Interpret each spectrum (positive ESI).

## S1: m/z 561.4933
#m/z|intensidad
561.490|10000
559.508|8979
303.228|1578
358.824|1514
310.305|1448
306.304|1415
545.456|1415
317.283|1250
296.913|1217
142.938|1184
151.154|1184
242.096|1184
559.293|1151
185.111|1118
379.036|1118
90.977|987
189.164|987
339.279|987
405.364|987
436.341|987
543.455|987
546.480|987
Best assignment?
No confident match or formula. RT 6.5 min.

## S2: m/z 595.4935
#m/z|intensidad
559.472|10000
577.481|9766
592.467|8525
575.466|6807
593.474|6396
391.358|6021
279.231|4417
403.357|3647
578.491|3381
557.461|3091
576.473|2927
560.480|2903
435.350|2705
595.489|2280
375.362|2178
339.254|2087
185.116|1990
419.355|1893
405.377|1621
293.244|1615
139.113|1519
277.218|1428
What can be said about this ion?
Tentative composition C36H67O6+. RT 5.7 min.
Peaks:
139.113 C9H15O+
185.116 C10H17O3+
279.231 C18H31O2+
339.254 C20H35O4+
375.362 C26H47O+
391.358 C26H47O2+
403.357 C27H47O2+
419.355 C27H47O3+
435.350 C27H47O4+
559.472 C36H63O4+ loss of 2 H2O
560.480 C36H64O4+•
576.473 C36H64O5+•
577.481 C36H65O5+ loss of H2O
578.491 C36H66O5+•
595.489 C36H67O6+ precursor

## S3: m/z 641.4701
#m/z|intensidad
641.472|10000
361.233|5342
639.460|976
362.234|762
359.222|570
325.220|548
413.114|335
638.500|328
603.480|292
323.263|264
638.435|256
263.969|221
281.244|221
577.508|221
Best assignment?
No confident match or formula. RT 6.0 min.

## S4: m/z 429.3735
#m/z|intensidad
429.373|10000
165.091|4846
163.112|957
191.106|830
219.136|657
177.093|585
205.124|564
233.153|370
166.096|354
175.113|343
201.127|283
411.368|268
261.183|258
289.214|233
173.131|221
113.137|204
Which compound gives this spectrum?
Ion formula C29H49O2+; adduct and structure open. Likely class: Prenol lipids. RT 6.5 min.
Peaks:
163.112 C11H15O+
165.091 C10H13O2+
175.113 C12H15O+
191.106 C12H15O2+
201.127 C14H17O+
233.153 C15H21O2+
261.183 C17H25O2+
289.214 C19H29O2+
429.373 C29H49O2+ precursor
Structure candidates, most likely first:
Cc1c(C)c2c(c(C)c1O)C=CC(C)(CCCC(C)CCCC(C)CCCC(C)C)O2 as [M+H]+, p=12%
Tocopherylquinone, CC1=C(C)C(=O)C(CCC(C)(O)CCCC(C)CCCC(C)CCCC(C)C)=C(C)C1=O as [M+H-H2O]+, p=9%
Cc1c(C)c2c(c(C)c1O)CCC(C)(CCCC(C)CCCC(C)CCCC(C)(C)O)O2 as [M+H-H2O]+, p=4%
13-hydroxy-alpha-tocopherol, Cc1c(C)c2c(c(C)c1O)CCC(C)(CCCC(C)CCCC(C)CCCC(C)CO)O2 as [M+H-H2O]+, p=3%
not listed, p=72%

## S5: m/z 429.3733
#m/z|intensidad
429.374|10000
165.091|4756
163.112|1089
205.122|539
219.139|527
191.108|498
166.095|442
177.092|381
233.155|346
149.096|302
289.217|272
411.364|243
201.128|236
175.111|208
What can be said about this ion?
Ion formula C29H49O2+; adduct and structure open. Likely class: Prenol lipids. RT 6.5 min.
Peaks:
149.096 C10H13O+
163.112 C11H15O+
165.091 C10H13O2+
175.111 C12H15O+
177.092 C11H13O2+
191.108 C12H15O2+
201.128 C14H17O+
205.122 C13H17O2+
219.139 C14H19O2+
233.155 C15H21O2+
289.217 C19H29O2+
411.364 C29H47O+ loss of H2O
429.374 C29H49O2+ precursor

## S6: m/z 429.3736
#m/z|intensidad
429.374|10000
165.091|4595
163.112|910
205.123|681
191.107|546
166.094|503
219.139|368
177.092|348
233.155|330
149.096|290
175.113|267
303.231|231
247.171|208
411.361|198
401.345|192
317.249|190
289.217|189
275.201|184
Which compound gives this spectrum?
Ion formula C29H49O2+; adduct and structure open. Likely class: Prenol lipids. RT 6.6 min.
Peaks:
149.096 C10H13O+
163.112 C11H15O+
165.091 C10H13O2+
175.113 C12H15O+
177.092 C11H13O2+
191.107 C12H15O2+
205.123 C13H17O2+
219.139 C14H19O2+
233.155 C15H21O2+
275.201 C18H27O2+
289.217 C19H29O2+
303.231 C20H31O2+
317.249 C21H33O2+
411.361 C29H47O+ loss of H2O
429.374 C29H49O2+ precursor

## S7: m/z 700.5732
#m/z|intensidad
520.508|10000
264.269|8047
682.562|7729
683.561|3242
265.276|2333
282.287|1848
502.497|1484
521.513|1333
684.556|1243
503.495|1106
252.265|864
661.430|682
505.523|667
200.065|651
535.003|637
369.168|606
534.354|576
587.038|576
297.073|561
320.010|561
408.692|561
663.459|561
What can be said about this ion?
hexosylceramide; HexCer 18:1;O2/16:0; C40H77NO8; [M+H]+. RT 6.3 min.
Peaks:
264.269 C18H34N+
502.497 C34H64NO+
520.508 C34H66NO2+
682.562 C40H76NO7+ loss of H2O

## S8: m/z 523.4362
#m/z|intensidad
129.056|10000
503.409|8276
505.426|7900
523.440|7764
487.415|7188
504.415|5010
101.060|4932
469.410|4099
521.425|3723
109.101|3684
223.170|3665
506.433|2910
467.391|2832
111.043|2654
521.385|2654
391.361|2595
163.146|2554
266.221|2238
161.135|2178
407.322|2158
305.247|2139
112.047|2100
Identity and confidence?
Tentative composition C32H59O5+. RT 5.5 min.
Peaks:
101.060 C5H9O2+
109.101 C8H13+
129.056 C6H9O3+
223.170 C14H23O2+
305.247 C20H33O2+
487.415 C32H55O3+ loss of 2 H2O
504.415 C32H56O4+•
505.426 C32H57O4+ loss of H2O
506.433 C32H58O4+•
523.440 C32H59O5+ precursor

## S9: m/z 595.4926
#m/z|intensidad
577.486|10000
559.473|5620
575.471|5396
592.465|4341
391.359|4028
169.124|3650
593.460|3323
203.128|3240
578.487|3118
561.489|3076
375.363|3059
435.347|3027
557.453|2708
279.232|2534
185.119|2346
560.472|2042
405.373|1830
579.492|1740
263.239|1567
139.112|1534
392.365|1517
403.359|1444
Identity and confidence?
Tentative composition C36H67O6+. RT 5.6 min.
Peaks:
139.112 C9H15O+
203.128 C10H19O4+
279.232 C18H31O2+
375.363 C26H47O+
391.359 C26H47O2+
403.359 C27H47O2+
405.373 C27H49O2+
435.347 C27H47O4+
559.473 C36H63O4+ loss of 2 H2O
577.486 C36H65O5+ loss of H2O

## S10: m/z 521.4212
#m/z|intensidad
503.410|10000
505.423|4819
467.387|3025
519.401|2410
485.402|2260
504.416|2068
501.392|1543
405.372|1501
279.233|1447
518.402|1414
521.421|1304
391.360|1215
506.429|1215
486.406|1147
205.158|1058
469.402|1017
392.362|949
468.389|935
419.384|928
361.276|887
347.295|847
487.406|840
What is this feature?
Tentative composition C32H57O5+. RT 5.6 min.
Peaks:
205.158 C14H21O+
279.233 C18H31O2+
347.295 C23H39O2+
361.276 C23H37O3+
391.360 C26H47O2+
405.372 C27H49O2+
467.387 C32H51O2+ loss of 3 H2O
485.402 C32H53O3+ loss of 2 H2O
486.406 C32H54O3+•
503.410 C32H55O4+ loss of H2O
521.421 C32H57O5+ precursor

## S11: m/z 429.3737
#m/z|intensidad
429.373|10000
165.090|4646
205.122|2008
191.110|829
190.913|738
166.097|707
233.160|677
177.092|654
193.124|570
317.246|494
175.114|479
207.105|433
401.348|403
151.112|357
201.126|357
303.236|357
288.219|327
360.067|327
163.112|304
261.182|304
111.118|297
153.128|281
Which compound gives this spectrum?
Ion formula C29H49O2+; adduct and structure open. RT 6.4 min.
Peaks:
111.118 C8H15+
151.112 C10H15O+
153.128 C10H17O+
163.112 C11H15O+
165.090 C10H13O2+
205.122 C13H17O2+
317.246 C21H33O2+
429.373 C29H49O2+ precursor

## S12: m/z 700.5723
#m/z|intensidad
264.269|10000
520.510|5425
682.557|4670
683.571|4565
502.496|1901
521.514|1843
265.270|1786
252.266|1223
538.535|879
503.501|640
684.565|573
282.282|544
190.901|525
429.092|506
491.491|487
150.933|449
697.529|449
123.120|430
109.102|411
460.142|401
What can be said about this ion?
Head-group and chain ions give hexosylceramide: HexCer 18:1;O2/16:0, C40H77NO8, [M+H]+. RT 6.4 min.
Peaks:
109.102 C8H13+
264.269 C18H34N+
502.496 C34H64NO+
520.510 C34H66NO2+
538.535 C38H68N+

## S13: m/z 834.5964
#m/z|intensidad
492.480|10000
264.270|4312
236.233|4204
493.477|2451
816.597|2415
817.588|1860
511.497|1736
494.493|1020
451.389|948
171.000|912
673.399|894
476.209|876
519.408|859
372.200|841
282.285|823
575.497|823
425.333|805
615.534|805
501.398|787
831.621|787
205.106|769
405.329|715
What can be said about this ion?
Ion C44H84NO13+, likely [M+H]+ of C44H83NO13; structure open. Likely class: Sphingolipids. RT 5.7 min.
Peaks:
205.106 C9H17O5+
264.270 C18H34N+
372.200 C18H30NO7+
492.480 C32H62NO2+
494.493 C32H64NO2+
817.588 C44H83NO12+•

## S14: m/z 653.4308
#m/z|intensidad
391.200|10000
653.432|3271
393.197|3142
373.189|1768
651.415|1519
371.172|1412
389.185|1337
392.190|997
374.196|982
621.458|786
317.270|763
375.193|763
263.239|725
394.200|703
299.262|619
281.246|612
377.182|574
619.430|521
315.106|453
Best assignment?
No annotation. RT 5.9 min.

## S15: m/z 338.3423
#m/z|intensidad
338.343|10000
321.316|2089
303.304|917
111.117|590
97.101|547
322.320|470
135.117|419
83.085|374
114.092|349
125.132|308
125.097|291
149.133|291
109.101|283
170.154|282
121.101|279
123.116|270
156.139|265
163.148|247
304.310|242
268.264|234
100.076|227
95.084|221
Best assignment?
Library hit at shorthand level: FA 22:1 amide | C22H43NO | [M+H]+. Class: fatty acid amide. RT 5.9 min.
Peaks:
83.085 C6H11+
97.101 C7H13+
100.076 C5H10NO+
109.101 C8H13+
111.117 C8H15+
114.092 C6H12NO+
121.101 C9H13+
123.116 C9H15+
125.097 C8H13O+
125.132 C9H17+
135.117 C10H15+
149.133 C11H17+
156.139 C9H18NO+
163.148 C12H19+
170.154 C10H20NO+
268.264 C17H34NO+ loss of C5H10
303.304 C22H39+ loss of H2O + NH3
321.316 C22H41O+ loss of NH3
338.343 C22H44NO+ precursor

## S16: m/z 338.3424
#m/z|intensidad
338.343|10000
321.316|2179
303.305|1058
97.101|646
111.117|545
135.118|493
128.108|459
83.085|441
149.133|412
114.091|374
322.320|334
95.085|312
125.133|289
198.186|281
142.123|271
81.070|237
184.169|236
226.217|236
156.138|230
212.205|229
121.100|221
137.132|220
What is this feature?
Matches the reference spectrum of FA 22:1 amide: C22H43NO, ion [M+H]+. Belongs to fatty acid amide. RT 5.9 min.
Peaks:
81.070 C6H9+
83.085 C6H11+
95.085 C7H11+
97.101 C7H13+
111.117 C8H15+
114.091 C6H12NO+
125.133 C9H17+
128.108 C7H14NO+
135.118 C10H15+
137.132 C10H17+
142.123 C8H16NO+
149.133 C11H17+
156.138 C9H18NO+
184.169 C11H22NO+
198.186 C12H24NO+
226.217 C14H28NO+
303.305 C22H39+ loss of H2O + NH3
321.316 C22H41O+ loss of NH3
338.343 C22H44NO+ precursor

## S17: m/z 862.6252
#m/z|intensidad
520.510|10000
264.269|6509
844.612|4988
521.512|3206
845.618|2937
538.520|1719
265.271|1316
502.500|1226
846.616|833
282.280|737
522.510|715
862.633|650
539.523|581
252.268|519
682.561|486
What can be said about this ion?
C46H87NO13, seen as [M+H]+: Hex2Cer 18:1;O2/16:0. Compound class: dihexosylceramide. RT 6.1 min.
Peaks:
252.268 C17H34N+
264.269 C18H34N+
282.280 C18H36NO+
502.500 C34H64NO+
520.510 C34H66NO2+
538.520 C34H68NO3+
682.561 C40H76NO7+
844.612 C46H86NO12+ loss of H2O
845.618 C46H87NO12+•
862.633 C46H88NO13+ precursor

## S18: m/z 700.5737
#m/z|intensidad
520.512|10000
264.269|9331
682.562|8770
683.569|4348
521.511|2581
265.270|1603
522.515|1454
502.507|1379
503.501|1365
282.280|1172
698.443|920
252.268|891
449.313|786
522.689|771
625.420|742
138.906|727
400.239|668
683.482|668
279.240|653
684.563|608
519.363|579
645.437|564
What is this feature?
Lipid: HexCer 18:1;O2/16:0 (C40H77NO8, [M+H]+). RT 6.4 min.
Peaks:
252.268 C17H34N+
264.269 C18H34N+
282.280 C18H36NO+
449.313 C23H45O8+
520.512 C34H66NO2+
521.511 C38H65+
682.562 C40H76NO7+ loss of H2O

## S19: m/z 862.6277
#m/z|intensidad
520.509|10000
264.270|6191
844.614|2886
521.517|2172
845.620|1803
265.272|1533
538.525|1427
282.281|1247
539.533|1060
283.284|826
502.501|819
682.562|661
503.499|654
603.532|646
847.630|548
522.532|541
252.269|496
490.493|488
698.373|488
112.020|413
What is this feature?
Level 3: C46H87NO13 | [M+H]+ | Hex2Cer 18:1;O2/16:0 or isomer. Class: dihexosylceramide. RT 6.0 min.
Peaks:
252.269 C17H34N+
264.270 C18H34N+
282.281 C18H36NO+
502.501 C34H64NO+
520.509 C34H66NO2+
682.562 C40H76NO7+
844.614 C46H86NO12+ loss of H2O
845.620 C46H87NO12+•

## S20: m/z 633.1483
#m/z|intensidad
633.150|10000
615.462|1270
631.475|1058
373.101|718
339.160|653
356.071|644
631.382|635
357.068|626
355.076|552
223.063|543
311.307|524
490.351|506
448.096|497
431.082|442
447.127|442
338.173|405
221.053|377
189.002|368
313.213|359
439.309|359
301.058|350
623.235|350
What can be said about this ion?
Unassigned. RT 5.7 min.

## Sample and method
Organism: Homo sapiens
MS platform: maXis
Study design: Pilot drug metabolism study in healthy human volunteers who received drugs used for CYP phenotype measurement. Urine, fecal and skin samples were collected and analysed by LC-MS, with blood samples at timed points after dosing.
Project: DrugMetabolism
Repository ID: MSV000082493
